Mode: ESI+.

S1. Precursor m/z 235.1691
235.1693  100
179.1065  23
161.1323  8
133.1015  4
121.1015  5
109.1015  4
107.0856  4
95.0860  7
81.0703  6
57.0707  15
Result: Likely formula C15H22O2 ([M+H]+, ion C15H23O2+). (p = 0.97). Retention 5.3 min.
Fragment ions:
m/z 57.0707 C4H9+ (loss of C11H14O2)
m/z 81.0703 C6H9+ (loss of C9H14O2)
m/z 95.0860 C7H11+ (loss of C8H12O2)
m/z 107.0856 C8H11+ (loss of C7H12O2)
m/z 109.1015 C8H13+ (loss of C7H10O2)
m/z 121.1015 C9H13+ (loss of C6H10O2)
m/z 133.1015 C10H13+ (loss of C5H10O2)
m/z 161.1323 C12H17+ (loss of C3H6O2)
m/z 179.1065 C11H15O2+ (loss of C4H8)
m/z 235.1693 C15H23O2+ (precursor)
Chance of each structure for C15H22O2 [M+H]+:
3,5-Ditert-butyl-4-hydroxybenzaldehyde, CC(C)(C)c1cc(C=O)cc(C(C)(C)C)c1O: 0.22
3,5-Di-tert-butylsalicylaldehyde, CC(C)(C)c1cc(C=O)c(O)c(C(C)(C)C)c1: 0.13
3,5-Di-tert-butylbenzoic acid, CC(C)(C)c1cc(C(=O)O)cc(C(C)(C)C)c1: 0.04
none of these: 0.61

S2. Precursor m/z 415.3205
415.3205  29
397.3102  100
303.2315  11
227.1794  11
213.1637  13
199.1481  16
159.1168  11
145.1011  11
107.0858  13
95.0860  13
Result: The ion is C27H43O3+. Class: Steroids and steroid derivatives. (p = 1.00). Retention 5.4 min.
Fragment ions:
m/z 95.0860 C7H11+
m/z 107.0858 C8H11+
m/z 145.1011 C11H13+
m/z 159.1168 C12H15+
m/z 199.1481 C15H19+
m/z 213.1637 C16H21+
m/z 227.1794 C17H23+ (loss of C10H20O3)
m/z 303.2315 C20H31O2+ (loss of C7H12O)
m/z 397.3102 C27H41O2+ (loss of H2O)
m/z 415.3205 C27H43O3+ (precursor)

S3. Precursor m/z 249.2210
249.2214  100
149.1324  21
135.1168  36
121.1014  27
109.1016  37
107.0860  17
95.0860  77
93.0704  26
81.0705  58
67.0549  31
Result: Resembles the [M+H-H2O]+ spectrum of FA 18:2 (m/z 263.2369); the precursor differs by -CH2. Ion formula C17H29O+. The link is tentative. Retention 5.4 min.
Fragment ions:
m/z 67.0549 C5H7+ (loss of C12H22O)
m/z 81.0705 C6H9+ (loss of C11H20O)
m/z 93.0704 C7H9+ (loss of C10H20O)
m/z 95.0860 C7H11+ (loss of C10H18O)
m/z 107.0860 C8H11+ (loss of C9H18O)
m/z 109.1016 C8H13+ (loss of C9H16O)
m/z 121.1014 C9H13+ (loss of C8H16O)
m/z 135.1168 C10H15+ (loss of C7H14O)
m/z 149.1324 C11H17+ (loss of C6H12O)
m/z 249.2214 C17H29O+ (precursor)

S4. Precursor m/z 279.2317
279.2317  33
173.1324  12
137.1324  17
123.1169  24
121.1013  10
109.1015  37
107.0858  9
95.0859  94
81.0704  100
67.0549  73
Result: The ion is C18H31O2+. Class: Fatty Acyls. (p = 1.00). Retention 5.4 min.
Fragment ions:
m/z 67.0549 C5H7+
m/z 81.0704 C6H9+ (loss of C12H22O2)
m/z 95.0859 C7H11+ (loss of C11H20O2)
m/z 107.0858 C8H11+ (loss of C10H20O2)
m/z 109.1015 C8H13+ (loss of C10H18O2)
m/z 121.1013 C9H13+ (loss of C9H18O2)
m/z 123.1169 C9H15+ (loss of C9H16O2)
m/z 137.1324 C10H17+ (loss of C8H14O2)
m/z 279.2317 C18H31O2+ (precursor)

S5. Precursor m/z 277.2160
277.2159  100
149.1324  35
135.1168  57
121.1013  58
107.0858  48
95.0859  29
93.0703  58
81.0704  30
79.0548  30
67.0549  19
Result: The ion is C18H29O2+. (p = 1.00). Retention 5.4 min.
Fragment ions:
m/z 67.0549 C5H7+
m/z 79.0548 C6H7+ (loss of C12H22O2)
m/z 81.0704 C6H9+ (loss of C12H20O2)
m/z 93.0703 C7H9+ (loss of C11H20O2)
m/z 95.0859 C7H11+ (loss of C11H18O2)
m/z 107.0858 C8H11+ (loss of C10H18O2)
m/z 121.1013 C9H13+ (loss of C9H16O2)
m/z 135.1168 C10H15+ (loss of C8H14O2)
m/z 149.1324 C11H17+ (loss of C7H12O2)
m/z 277.2159 C18H29O2+ (precursor)

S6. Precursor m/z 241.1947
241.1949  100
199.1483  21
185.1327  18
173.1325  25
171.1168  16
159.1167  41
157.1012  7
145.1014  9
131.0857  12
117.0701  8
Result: The ion is C18H25+. (p = 0.99). Retention 5.4 min.
Fragment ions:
m/z 117.0701 C9H9+ (loss of C9H16)
m/z 131.0857 C10H11+ (loss of C8H14)
m/z 145.1014 C11H13+ (loss of C7H12)
m/z 157.1012 C12H13+ (loss of C6H12)
m/z 159.1167 C12H15+ (loss of C6H10)
m/z 171.1168 C13H15+ (loss of C5H10)
m/z 173.1325 C13H17+ (loss of C5H8)
m/z 185.1327 C14H17+ (loss of C4H8)
m/z 199.1483 C15H19+ (loss of C3H6)
m/z 241.1949 C18H25+ (precursor)

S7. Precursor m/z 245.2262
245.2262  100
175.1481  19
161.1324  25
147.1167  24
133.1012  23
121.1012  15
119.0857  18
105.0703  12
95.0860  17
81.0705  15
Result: The ion is C18H29+. (p = 1.00). Retention 5.5 min.
Fragment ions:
m/z 81.0705 C6H9+ (loss of C12H20)
m/z 95.0860 C7H11+ (loss of C11H18)
m/z 105.0703 C8H9+ (loss of C10H20)
m/z 119.0857 C9H11+ (loss of C9H18)
m/z 121.1012 C9H13+ (loss of C9H16)
m/z 133.1012 C10H13+ (loss of C8H16)
m/z 147.1167 C11H15+ (loss of C7H14)
m/z 161.1324 C12H17+ (loss of C6H12)
m/z 175.1481 C13H19+ (loss of C5H10)
m/z 245.2262 C18H29+ (precursor)

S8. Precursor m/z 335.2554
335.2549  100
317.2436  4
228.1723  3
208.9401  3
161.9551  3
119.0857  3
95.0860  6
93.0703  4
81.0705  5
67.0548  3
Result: The ion is C19H36NaO3+. Another ion of the same compound would help confirm this. (p = 0.96). Retention 5.5 min.
Fragment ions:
m/z 67.0548 C5H7+
m/z 81.0705 C6H9+
m/z 93.0703 C7H9+
m/z 95.0860 C7H11+
m/z 119.0857 C9H11+
m/z 335.2549 C19H36NaO3+ (precursor)

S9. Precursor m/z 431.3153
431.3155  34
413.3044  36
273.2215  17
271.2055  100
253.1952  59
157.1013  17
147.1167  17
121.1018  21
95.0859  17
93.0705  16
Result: The ion is C27H43O4+. Class: Steroids and steroid derivatives. (p = 1.00). Retention 5.5 min.
Fragment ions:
m/z 93.0705 C7H9+
m/z 95.0859 C7H11+
m/z 121.1018 C9H13+
m/z 147.1167 C11H15+
m/z 157.1013 C12H13+
m/z 253.1952 C19H25+ (loss of C8H18O4)
m/z 271.2055 C19H27O+ (loss of C8H16O3)
m/z 273.2215 C19H29O+ (loss of C8H14O3)
m/z 413.3044 C27H41O3+ (loss of H2O)
m/z 431.3155 C27H43O4+ (precursor)

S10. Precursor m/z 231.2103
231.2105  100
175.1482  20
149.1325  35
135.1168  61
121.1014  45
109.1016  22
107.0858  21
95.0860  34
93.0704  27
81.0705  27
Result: The ion is C17H27+. (p = 1.00). Retention 5.5 min.
Fragment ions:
m/z 81.0705 C6H9+ (loss of C11H18)
m/z 93.0704 C7H9+ (loss of C10H18)
m/z 95.0860 C7H11+ (loss of C10H16)
m/z 107.0858 C8H11+ (loss of C9H16)
m/z 109.1016 C8H13+ (loss of C9H14)
m/z 121.1014 C9H13+ (loss of C8H14)
m/z 135.1168 C10H15+ (loss of C7H12)
m/z 149.1325 C11H17+ (loss of C6H10)
m/z 175.1482 C13H19+ (loss of C4H8)
m/z 231.2105 C17H27+ (precursor)

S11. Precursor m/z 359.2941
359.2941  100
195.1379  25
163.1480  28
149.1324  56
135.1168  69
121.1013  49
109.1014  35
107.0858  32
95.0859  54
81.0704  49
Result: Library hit: Lithocholic acid; C24H40O3; [M+H-H2O]+; CC(CCC(=O)O)C1CCC2C3CCC4CC(O)CCC4(C)C3CCC12C. Belongs to Lipids and lipid-like molecules > Steroids and steroid derivatives. Retention 5.6 min.
Fragment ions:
m/z 81.0704 C6H9+
m/z 95.0859 C7H11+
m/z 107.0858 C8H11+
m/z 109.1014 C8H13+
m/z 121.1013 C9H13+
m/z 135.1168 C10H15+
m/z 149.1324 C11H17+
m/z 163.1480 C12H19+ (loss of C12H20O2)
m/z 195.1379 C12H19O2+ (loss of C12H20)
m/z 359.2941 C24H39O2+ (precursor)

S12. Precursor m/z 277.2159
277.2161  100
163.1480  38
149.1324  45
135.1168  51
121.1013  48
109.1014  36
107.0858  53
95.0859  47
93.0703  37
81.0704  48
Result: The ion is C18H29O2+. (p = 1.00). Retention 5.6 min.
Fragment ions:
m/z 81.0704 C6H9+ (loss of C12H20O2)
m/z 93.0703 C7H9+ (loss of C11H20O2)
m/z 95.0859 C7H11+ (loss of C11H18O2)
m/z 107.0858 C8H11+ (loss of C10H18O2)
m/z 109.1014 C8H13+ (loss of C10H16O2)
m/z 121.1013 C9H13+ (loss of C9H16O2)
m/z 135.1168 C10H15+ (loss of C8H14O2)
m/z 149.1324 C11H17+ (loss of C7H12O2)
m/z 163.1480 C12H19+ (loss of C6H10O2)
m/z 277.2161 C18H29O2+ (precursor)

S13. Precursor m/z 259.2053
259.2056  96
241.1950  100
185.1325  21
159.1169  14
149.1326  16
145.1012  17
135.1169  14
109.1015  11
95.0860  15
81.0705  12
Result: The ion is C18H27O+. (p = 1.00). Retention 5.6 min.
Fragment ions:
m/z 81.0705 C6H9+ (loss of C12H18O)
m/z 95.0860 C7H11+ (loss of C11H16O)
m/z 109.1015 C8H13+ (loss of C10H14O)
m/z 135.1169 C10H15+ (loss of C8H12O)
m/z 145.1012 C11H13+ (loss of C7H14O)
m/z 149.1326 C11H17+ (loss of C7H10O)
m/z 159.1169 C12H15+ (loss of C6H12O)
m/z 185.1325 C14H17+ (loss of C4H10O)
m/z 241.1950 C18H25+ (loss of H2O)
m/z 259.2056 C18H27O+ (precursor)

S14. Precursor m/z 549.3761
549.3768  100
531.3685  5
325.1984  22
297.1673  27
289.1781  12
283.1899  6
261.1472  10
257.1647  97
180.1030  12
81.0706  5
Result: Not annotated. Retention 5.7 min.

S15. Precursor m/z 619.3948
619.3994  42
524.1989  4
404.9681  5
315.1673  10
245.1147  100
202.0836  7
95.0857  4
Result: No confident match or formula. Retention 5.7 min.

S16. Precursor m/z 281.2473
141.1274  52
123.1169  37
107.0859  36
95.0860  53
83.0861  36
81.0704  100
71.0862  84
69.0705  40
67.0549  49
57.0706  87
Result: The ion is C18H33O2+. Class: Fatty Acyls. (p = 1.00). Retention 5.9 min.
Fragment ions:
m/z 57.0706 C4H9+
m/z 67.0549 C5H7+
m/z 69.0705 C5H9+
m/z 71.0862 C5H11+
m/z 81.0704 C6H9+
m/z 83.0861 C6H11+ (loss of C12H22O2)
m/z 95.0860 C7H11+ (loss of C11H22O2)
m/z 107.0859 C8H11+ (loss of C10H22O2)
m/z 123.1169 C9H15+ (loss of C9H18O2)
m/z 141.1274 C9H17O+ (loss of C9H16O)

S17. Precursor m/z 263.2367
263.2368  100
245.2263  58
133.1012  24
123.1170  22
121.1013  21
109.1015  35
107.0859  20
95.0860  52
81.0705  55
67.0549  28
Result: The ion is C18H31O+. Class: Fatty Acyls. (p = 1.00). Retention 5.9 min.
Fragment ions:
m/z 67.0549 C5H7+ (loss of C13H24O)
m/z 81.0705 C6H9+ (loss of C12H22O)
m/z 95.0860 C7H11+ (loss of C11H20O)
m/z 107.0859 C8H11+ (loss of C10H20O)
m/z 109.1015 C8H13+ (loss of C10H18O)
m/z 121.1013 C9H13+ (loss of C9H18O)
m/z 123.1170 C9H15+ (loss of C9H16O)
m/z 133.1012 C10H13+ (loss of C8H18O)
m/z 245.2263 C18H29+ (loss of H2O)
m/z 263.2368 C18H31O+ (precursor)

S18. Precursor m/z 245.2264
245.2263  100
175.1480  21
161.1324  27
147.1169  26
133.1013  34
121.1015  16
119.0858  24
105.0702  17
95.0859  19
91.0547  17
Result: The ion is C18H29+. (p = 1.00). Retention 6.0 min.
Fragment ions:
m/z 91.0547 C7H7+ (loss of C11H22)
m/z 95.0859 C7H11+ (loss of C11H18)
m/z 105.0702 C8H9+ (loss of C10H20)
m/z 119.0858 C9H11+ (loss of C9H18)
m/z 121.1015 C9H13+ (loss of C9H16)
m/z 133.1013 C10H13+ (loss of C8H16)
m/z 147.1169 C11H15+ (loss of C7H14)
m/z 161.1324 C12H17+ (loss of C6H12)
m/z 175.1480 C13H19+ (loss of C5H10)
m/z 245.2263 C18H29+ (precursor)

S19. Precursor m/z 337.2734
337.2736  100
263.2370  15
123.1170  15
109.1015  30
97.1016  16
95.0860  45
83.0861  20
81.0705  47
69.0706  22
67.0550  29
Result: The ion is C21H37O3+. (p = 1.00). Retention 6.1 min.
Fragment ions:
m/z 67.0550 C5H7+
m/z 69.0706 C5H9+
m/z 81.0705 C6H9+
m/z 83.0861 C6H11+
m/z 95.0860 C7H11+
m/z 97.1016 C7H13+
m/z 109.1015 C8H13+
m/z 123.1170 C9H15+
m/z 263.2370 C18H31O+ (loss of C3H6O2)
m/z 337.2736 C21H37O3+ (precursor)

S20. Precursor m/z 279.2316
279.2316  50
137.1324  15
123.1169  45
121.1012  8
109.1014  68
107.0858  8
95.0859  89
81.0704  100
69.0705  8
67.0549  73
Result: The ion is C18H31O2+. Class: Fatty Acyls. (p = 1.00). Retention 6.2 min.
Fragment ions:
m/z 67.0549 C5H7+
m/z 69.0705 C5H9+
m/z 81.0704 C6H9+ (loss of C12H22O2)
m/z 95.0859 C7H11+ (loss of C11H20O2)
m/z 107.0858 C8H11+ (loss of C10H20O2)
m/z 109.1014 C8H13+ (loss of C10H18O2)
m/z 121.1012 C9H13+ (loss of C9H18O2)
m/z 123.1169 C9H15+ (loss of C9H16O2)
m/z 137.1324 C10H17+ (loss of C8H14O2)
m/z 279.2316 C18H31O2+ (precursor)

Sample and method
Sample origin: Homo sapiens
Mass spectrometer: Q Exactive
Extract: methanol-water (1:1)
Time: visit T3
Clinical group: rheumatoid arthritis
Treatment: anti-inflammatory diet
Material: feces
Method: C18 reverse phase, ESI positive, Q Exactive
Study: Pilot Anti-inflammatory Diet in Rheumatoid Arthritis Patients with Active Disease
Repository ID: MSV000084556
